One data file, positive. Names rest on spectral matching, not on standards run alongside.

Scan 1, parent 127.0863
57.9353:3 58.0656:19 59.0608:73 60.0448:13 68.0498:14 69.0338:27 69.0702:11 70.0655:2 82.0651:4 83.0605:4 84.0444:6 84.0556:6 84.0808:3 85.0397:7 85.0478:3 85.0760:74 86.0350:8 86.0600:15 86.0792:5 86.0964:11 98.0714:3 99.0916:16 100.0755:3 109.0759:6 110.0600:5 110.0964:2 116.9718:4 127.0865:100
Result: Ion formula C6H11N2O+; adduct and structure open. Elutes at 11.8 min.
Assigned peaks: 58.0656 C3H8N+ loss of C3H3NO | 59.0608 C2H7N2+ loss of C4H4O | 60.0448 C2H6NO+ loss of C4H5N | 68.0498 C4H6N+ loss of C2H5NO | 69.0338 C4H5O+ loss of C2H6N2 | 69.0702 C5H9+ loss of CH2N2O | 82.0651 C5H8N+ loss of CH3NO | 83.0605 C4H7N2+ loss of C2H4O | 84.0444 C4H6NO+ loss of C2H5N | 84.0808 C5H10N+ loss of HNCO | 85.0397 C3H5N2O+ loss of C3H6 | 85.0760 C4H9N2+ loss of C2H2O | 86.0600 C4H8NO+ loss of C2H3N | 99.0916 C5H11N2+ loss of CO | 100.0755 C5H10NO+ loss of HCN | 109.0759 C6H9N2+ loss of H2O | 110.0600 C6H8NO+ loss of NH3 | 127.0865 C6H11N2O+ (precursor)

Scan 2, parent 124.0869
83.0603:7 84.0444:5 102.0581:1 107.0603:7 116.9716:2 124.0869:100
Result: Ion formula C6H10N3+; adduct and structure open. Likely class: Diazines. Elutes at 11.2 min.
Assigned peaks: 83.0603 C4H7N2+ loss of C2H3N | 107.0603 C6H7N2+ loss of NH3 | 124.0869 C6H10N3+ (precursor)

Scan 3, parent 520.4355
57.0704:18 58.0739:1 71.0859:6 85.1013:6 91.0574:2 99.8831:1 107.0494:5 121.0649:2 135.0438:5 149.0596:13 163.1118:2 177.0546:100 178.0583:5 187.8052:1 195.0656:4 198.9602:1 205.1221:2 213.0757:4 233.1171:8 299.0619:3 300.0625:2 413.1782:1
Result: Likely formula C32H54O4 ([M+NH4]+, ion C32H58NO4+). Elutes at 10.1 min.
Assigned peaks: 57.0704 C4H9+ | 71.0859 C5H11+ | 85.1013 C6H13+ | 107.0494 C7H7O+ | 135.0438 C8H7O2+ | 149.0596 C9H9O2+ | 177.0546 C10H9O3+ | 195.0656 C10H11O4+ | 233.1171 C14H17O3+

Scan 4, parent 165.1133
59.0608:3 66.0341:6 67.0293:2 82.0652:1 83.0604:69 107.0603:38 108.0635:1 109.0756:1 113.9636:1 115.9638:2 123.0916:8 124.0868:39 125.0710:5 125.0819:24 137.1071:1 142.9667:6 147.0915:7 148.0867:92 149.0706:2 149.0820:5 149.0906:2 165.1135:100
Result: Ion formula C8H13N4+; adduct and structure open. Elutes at 11.8 min.
Assigned peaks: 66.0341 C4H4N+ loss of C4H9N3 | 83.0604 C4H7N2+ loss of C4H6N2 | 107.0603 C6H7N2+ loss of C2H6N2 | 123.0916 C7H11N2+ loss of CH2N2 | 124.0868 C6H10N3+ loss of C2H3N | 125.0819 C5H9N4+ loss of C3H4 | 148.0867 C8H10N3+ loss of NH3 | 149.0820 C7H9N4+ loss of CH4 | 165.1135 C8H13N4+ (precursor)

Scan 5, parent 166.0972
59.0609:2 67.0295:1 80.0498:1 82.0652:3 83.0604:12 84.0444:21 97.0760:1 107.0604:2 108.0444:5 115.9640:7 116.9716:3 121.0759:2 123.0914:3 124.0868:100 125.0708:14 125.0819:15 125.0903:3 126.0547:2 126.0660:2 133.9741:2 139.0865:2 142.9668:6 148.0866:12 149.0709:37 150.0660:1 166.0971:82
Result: Ion formula C8H12N3O+; adduct and structure open. Elutes at 11.7 min.
Assigned peaks: 83.0604 C4H7N2+ loss of C4H5NO | 84.0444 C4H6NO+ loss of C4H6N2 | 108.0444 C6H6NO+ loss of C2H6N2 | 124.0868 C6H10N3+ loss of C2H2O | 125.0708 C6H9N2O+ loss of C2H3N | 148.0866 C8H10N3+ loss of H2O | 149.0709 C8H9N2O+ loss of NH3 | 166.0971 C8H12N3O+ (precursor)

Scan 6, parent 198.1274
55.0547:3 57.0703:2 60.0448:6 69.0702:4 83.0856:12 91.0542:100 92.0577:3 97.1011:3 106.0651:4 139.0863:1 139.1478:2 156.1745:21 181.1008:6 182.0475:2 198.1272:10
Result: Ion formula C14H16N+; adduct and structure open. Elutes at 11.8 min.
Assigned peaks: 69.0702 C5H9+ loss of C9H7N | 83.0856 C6H11+ loss of C8H5N | 91.0542 C7H7+ loss of C7H9N | 181.1008 C14H13+ loss of NH3 | 198.1272 C14H16N+ (precursor)

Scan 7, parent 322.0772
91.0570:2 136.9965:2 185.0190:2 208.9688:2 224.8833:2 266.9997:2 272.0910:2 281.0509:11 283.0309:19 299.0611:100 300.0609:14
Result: Unknown. Elutes at 10.0 min.

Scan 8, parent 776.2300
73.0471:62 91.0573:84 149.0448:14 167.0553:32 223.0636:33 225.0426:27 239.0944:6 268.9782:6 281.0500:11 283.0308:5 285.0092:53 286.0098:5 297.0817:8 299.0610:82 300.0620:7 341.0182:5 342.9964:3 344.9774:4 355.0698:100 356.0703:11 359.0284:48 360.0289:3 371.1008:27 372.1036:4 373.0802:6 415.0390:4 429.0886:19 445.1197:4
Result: Unassigned. Elutes at 9.6 min.

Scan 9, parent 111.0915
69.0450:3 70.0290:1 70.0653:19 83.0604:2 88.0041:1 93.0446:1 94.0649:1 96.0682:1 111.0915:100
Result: Ion formula C6H11N2+; adduct and structure open. Elutes at 11.8 min.
Assigned peaks: 69.0450 C3H5N2+ loss of C3H6 | 70.0653 C4H8N+ loss of C2H3N | 83.0604 C4H7N2+ loss of C2H4 | 111.0915 C6H11N2+ (precursor)

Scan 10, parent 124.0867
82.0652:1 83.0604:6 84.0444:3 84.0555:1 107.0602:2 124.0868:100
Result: Ion formula C6H10N3+; adduct and structure open. Elutes at 11.7 min.
Assigned peaks: 82.0652 C5H8N+ loss of CH2N2 | 83.0604 C4H7N2+ loss of C2H3N | 84.0555 C3H6N3+ loss of C3H4 | 107.0602 C6H7N2+ loss of NH3 | 124.0868 C6H10N3+ (precursor)

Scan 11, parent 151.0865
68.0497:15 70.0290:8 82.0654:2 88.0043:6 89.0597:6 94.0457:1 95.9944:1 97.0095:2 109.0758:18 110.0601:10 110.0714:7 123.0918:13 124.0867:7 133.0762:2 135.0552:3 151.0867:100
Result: Ion formula C8H11N2O+; adduct and structure open. Elutes at 11.7 min.
Assigned peaks: 68.0497 C4H6N+ loss of C4H5NO | 70.0290 C3H4NO+ loss of C5H7N | 82.0654 C5H8N+ loss of C3H3NO | 109.0758 C6H9N2+ loss of C2H2O | 110.0601 C6H8NO+ loss of C2H3N | 123.0918 C7H11N2+ loss of CO | 133.0762 C8H9N2+ loss of H2O | 135.0552 C7H7N2O+ loss of CH4 | 151.0867 C8H11N2O+ (precursor)

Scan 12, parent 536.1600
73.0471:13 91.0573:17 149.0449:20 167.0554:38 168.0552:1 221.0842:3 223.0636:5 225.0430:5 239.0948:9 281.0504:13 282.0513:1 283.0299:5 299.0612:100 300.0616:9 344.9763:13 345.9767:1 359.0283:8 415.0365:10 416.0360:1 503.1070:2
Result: Not annotated. Elutes at 10.0 min.

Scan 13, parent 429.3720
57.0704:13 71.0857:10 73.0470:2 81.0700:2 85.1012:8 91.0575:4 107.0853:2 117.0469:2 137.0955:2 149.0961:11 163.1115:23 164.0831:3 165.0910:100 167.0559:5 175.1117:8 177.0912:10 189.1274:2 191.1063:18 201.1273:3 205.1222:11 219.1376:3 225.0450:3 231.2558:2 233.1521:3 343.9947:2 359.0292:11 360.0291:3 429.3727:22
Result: Ion formula C29H49O2+; adduct and structure open. Elutes at 9.7 min.
Structure candidates, most likely first: Cc1c(C)c2c(c(C)c1O)C=CC(C)(CCCC(C)CCCC(C)CCCC(C)C)O2 as [M+H]+ (0.12) | Tocopherylquinone, CC1=C(C)C(=O)C(CCC(C)(O)CCCC(C)CCCC(C)CCCC(C)C)=C(C)C1=O as [M+H-H2O]+ (0.09) | Cc1c(C)c2c(c(C)c1O)CCC(C)(CCCC(C)CCCC(C)CCCC(C)(C)O)O2 as [M+H-H2O]+ (0.04) | 13-hydroxy-alpha-tocopherol, Cc1c(C)c2c(c(C)c1O)CCC(C)(CCCC(C)CCCC(C)CCCC(C)CO)O2 as [M+H-H2O]+ (0.03) | none of these (0.72)
Assigned peaks: 57.0704 C4H9+ | 71.0857 C5H11+ | 85.1012 C6H13+ | 149.0961 C10H13O+ | 163.1115 C11H15O+ | 165.0910 C10H13O2+ | 175.1117 C12H15O+ | 177.0912 C11H13O2+ | 191.1063 C12H15O2+ | 205.1222 C13H17O2+ | 429.3727 C29H49O2+ (precursor)

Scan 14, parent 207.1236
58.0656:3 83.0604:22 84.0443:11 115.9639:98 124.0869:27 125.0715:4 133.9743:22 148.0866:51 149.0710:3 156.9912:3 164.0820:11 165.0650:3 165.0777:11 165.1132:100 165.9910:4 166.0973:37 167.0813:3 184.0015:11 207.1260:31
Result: Ion formula C10H15N4O+; adduct and structure open. Elutes at 11.7 min.
Assigned peaks: 83.0604 C4H7N2+ loss of C6H8N2O | 84.0443 C4H6NO+ loss of C6H9N3 | 124.0869 C6H10N3+ loss of C4H5NO | 148.0866 C8H10N3+ loss of C2H5NO | 164.0820 C8H10N3O+ loss of C2H5N | 165.0777 C7H9N4O+ loss of C3H6 | 165.1132 C8H13N4+ loss of C2H2O | 166.0973 C8H12N3O+ loss of C2H3N | 207.1260 C10H15N4O+ (precursor)

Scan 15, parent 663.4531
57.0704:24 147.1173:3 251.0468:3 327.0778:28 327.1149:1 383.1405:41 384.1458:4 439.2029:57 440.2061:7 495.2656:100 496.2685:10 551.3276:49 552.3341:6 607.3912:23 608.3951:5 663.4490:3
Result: Level 2: Tris(2,4-di-tert-butylphenyl)phosphate | C42H63O4P | [M+H]+ | CC(C)(C)c1ccc(OP(=O)(Oc2ccc(C(C)(C)C)cc2C(C)(C)C)Oc2ccc(C(C)(C)C)cc2C(C)(C)C)c(C(C)(C)C)c1. Elutes at 10.6 min.
Assigned peaks: 327.0778 C18H16O4P+ | 383.1405 C22H24O4P+ | 439.2029 C26H32O4P+ | 495.2656 C30H40O4P+ loss of C12H24 | 551.3276 C34H48O4P+ loss of C8H16 | 607.3912 C38H56O4P+ loss of C4H8 | 663.4490 C42H64O4P+ (precursor)

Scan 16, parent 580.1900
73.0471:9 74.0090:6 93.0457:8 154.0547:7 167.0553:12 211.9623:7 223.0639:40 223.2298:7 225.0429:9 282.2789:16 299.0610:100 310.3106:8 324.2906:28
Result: No confident match or formula. Elutes at 10.1 min.

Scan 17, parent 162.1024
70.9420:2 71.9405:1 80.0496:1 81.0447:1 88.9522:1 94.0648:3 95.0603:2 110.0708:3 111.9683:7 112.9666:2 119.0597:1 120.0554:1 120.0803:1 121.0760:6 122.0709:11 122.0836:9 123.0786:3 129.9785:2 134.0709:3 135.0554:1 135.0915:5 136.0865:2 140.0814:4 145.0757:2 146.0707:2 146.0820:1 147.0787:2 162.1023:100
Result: Ion formula C9H12N3+; adduct and structure open. Elutes at 11.8 min.
Assigned peaks: 80.0496 C5H6N+ loss of C4H6N2 | 81.0447 C4H5N2+ loss of C5H7N | 94.0648 C6H8N+ loss of C3H4N2 | 95.0603 C5H7N2+ loss of C4H5N | 110.0708 C5H8N3+ loss of C4H4 | 119.0597 C7H7N2+ loss of C2H5N | 120.0554 C6H6N3+ loss of C3H6 | 120.0803 C8H10N+ loss of CH2N2 | 121.0760 C7H9N2+ loss of C2H3N | 122.0709 C6H8N3+ loss of C3H4 | 122.0836 C7H10N2+• | 123.0786 C6H9N3+• | 134.0709 C7H8N3+ loss of C2H4 | 135.0915 C8H11N2+ loss of HCN | 136.0865 C7H10N3+ loss of C2H2 | 145.0757 C9H9N2+ loss of NH3 | 146.0707 C8H8N3+ loss of CH4 | 147.0787 C8H9N3+• | 162.1023 C9H12N3+ (precursor)

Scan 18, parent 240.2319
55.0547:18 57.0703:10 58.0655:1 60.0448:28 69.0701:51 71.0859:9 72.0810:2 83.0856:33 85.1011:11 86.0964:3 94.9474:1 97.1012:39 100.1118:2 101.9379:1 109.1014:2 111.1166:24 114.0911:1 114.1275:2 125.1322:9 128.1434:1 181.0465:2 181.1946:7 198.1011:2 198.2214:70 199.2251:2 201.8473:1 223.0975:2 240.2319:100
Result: Ion formula C15H30NO+; adduct and structure open. Elutes at 11.8 min.
Assigned peaks: 55.0547 C4H7+ loss of C11H23NO | 57.0703 C4H9+ loss of C11H21NO | 60.0448 C2H6NO+ loss of C13H24 | 69.0701 C5H9+ loss of C10H21NO | 71.0859 C5H11+ loss of C10H19NO | 83.0856 C6H11+ loss of C9H19NO | 85.1011 C6H13+ loss of C9H17NO | 97.1012 C7H13+ loss of C8H17NO | 111.1166 C8H15+ loss of C7H15NO | 125.1322 C9H17+ loss of C6H13NO | 181.1946 C13H25+ loss of C2H5NO | 198.2214 C13H28N+ loss of C2H2O | 240.2319 C15H30NO+ (precursor)

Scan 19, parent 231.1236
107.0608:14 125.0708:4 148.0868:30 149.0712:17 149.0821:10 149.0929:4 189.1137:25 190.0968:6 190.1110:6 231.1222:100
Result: No annotation. Elutes at 11.7 min.

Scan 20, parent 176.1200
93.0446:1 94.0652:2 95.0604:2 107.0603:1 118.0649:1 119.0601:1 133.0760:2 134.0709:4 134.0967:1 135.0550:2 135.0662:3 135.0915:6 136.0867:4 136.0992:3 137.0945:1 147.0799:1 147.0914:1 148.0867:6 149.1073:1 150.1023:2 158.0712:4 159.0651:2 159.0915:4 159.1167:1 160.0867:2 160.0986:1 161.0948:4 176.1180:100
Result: Ion formula C10H14N3+; adduct and structure open. Elutes at 11.8 min.
Assigned peaks: 93.0446 C5H5N2+ loss of C5H9N | 94.0652 C6H8N+ loss of C4H6N2 | 95.0604 C5H7N2+ loss of C5H7N | 107.0603 C6H7N2+ loss of C4H7N | 118.0649 C8H8N+ loss of C2H6N2 | 119.0601 C7H7N2+ loss of C3H7N | 133.0760 C8H9N2+ loss of C2H5N | 134.0709 C7H8N3+ loss of C3H6 | 134.0967 C9H12N+ loss of CH2N2 | 135.0915 C8H11N2+ loss of C2H3N | 136.0867 C7H10N3+ loss of C3H4 | 136.0992 C8H12N2+• | 147.0799 C8H9N3+• | 147.0914 C9H11N2+ loss of CH3N | 148.0867 C8H10N3+ loss of C2H4 | 149.1073 C9H13N2+ loss of HCN | 150.1023 C8H12N3+ loss of C2H2 | 159.0915 C10H11N2+ loss of NH3 | 160.0867 C9H10N3+ loss of CH4 | 160.0986 C10H12N2+• | 161.0948 C9H11N3+• | 176.1180 C10H14N3+ (precursor)

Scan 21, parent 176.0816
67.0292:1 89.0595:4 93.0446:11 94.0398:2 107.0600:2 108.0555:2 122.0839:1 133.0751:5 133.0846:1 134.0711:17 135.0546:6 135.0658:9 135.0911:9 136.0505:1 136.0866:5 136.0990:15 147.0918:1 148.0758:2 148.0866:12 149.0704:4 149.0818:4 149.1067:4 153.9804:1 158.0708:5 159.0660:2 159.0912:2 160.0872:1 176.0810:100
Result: Ion formula C9H10N3O+; adduct and structure open. Elutes at 11.7 min.
Assigned peaks: 67.0292 C3H3N2+ loss of C6H7NO | 93.0446 C5H5N2+ loss of C4H5NO | 94.0398 C4H4N3+ loss of C5H6O | 107.0600 C6H7N2+ loss of C3H3NO | 108.0555 C5H6N3+ loss of C4H4O | 133.0751 C8H9N2+ loss of HNCO | 134.0711 C7H8N3+ loss of C2H2O | 135.0546 C7H7N2O+ loss of C2H3N | 136.0505 C6H6N3O+ loss of C3H4 | 148.0866 C8H10N3+ loss of CO | 149.0704 C8H9N2O+ loss of HCN | 158.0708 C9H8N3+ loss of H2O | 176.0810 C9H10N3O+ (precursor)

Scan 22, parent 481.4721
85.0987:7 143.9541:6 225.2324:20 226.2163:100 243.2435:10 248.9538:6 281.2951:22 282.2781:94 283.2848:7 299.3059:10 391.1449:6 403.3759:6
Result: Likely formula C30H60N2O2 ([M+H]+, ion C30H61N2O2+). Elutes at 9.8 min.
Structure candidates for C30H60N2O2 [M+H]+, most likely first: CCCCCCCCCCCCCCCC(=O)NCCNC(=O)CCCCCCCCCCC (in silico) (0.18) | none of these (0.82)
Assigned peaks: 225.2324 C14H29N2+ | 226.2163 C14H28NO+ | 243.2435 C14H31N2O+ | 281.2951 C18H37N2+ | 282.2781 C18H36NO+ loss of C12H25NO | 299.3059 C18H39N2O+ loss of C12H22O

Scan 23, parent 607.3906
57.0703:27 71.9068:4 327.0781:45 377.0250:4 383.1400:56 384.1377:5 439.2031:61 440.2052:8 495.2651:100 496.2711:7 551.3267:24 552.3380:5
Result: Likely formula C38H55O4P ([M+H]+, ion C38H56O4P+). Likely class: Organic phosphoric acids and derivatives. Elutes at 10.6 min.
Structure candidates for C38H55O4P [M+H]+, most likely first: CC(C)(C)c1ccc(OP(=O)(Oc2ccc(C(C)(C)C)cc2C(C)(C)C)Oc2ccc(C(C)(C)C)cc2C(C)(C)C)cc1 (in silico) (0.15) | (2-tert-butylphenyl) bis(2,4-ditert-butylphenyl) phosphate, CC(C)(C)c1ccc(OP(=O)(Oc2ccccc2C(C)(C)C)Oc2ccc(C(C)(C)C)cc2C(C)(C)C)c(C(C)(C)C)c1 (0.14) | none of these (0.71)
Assigned peaks: 57.0703 C4H9+ | 327.0781 C18H16O4P+ | 383.1400 C22H24O4P+ | 439.2031 C26H32O4P+ loss of C12H24 | 495.2651 C30H40O4P+ loss of C8H16 | 551.3267 C34H48O4P+ loss of C4H8

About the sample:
Organism: Mus musculus
Mass spectrometer: Q Exactive
Sample metadata: method: C18 reverse phase, positive mode, Q Exactive; strain: C57BL/6N; extract: methanol-water (1:1); latitude and longitude as deposited: 42.06 N, 87.67 W; time: post stress; sleep: sleep deprivation; treatment: MV; material: stool
Dataset: ONR Primary - Stool
MassIVE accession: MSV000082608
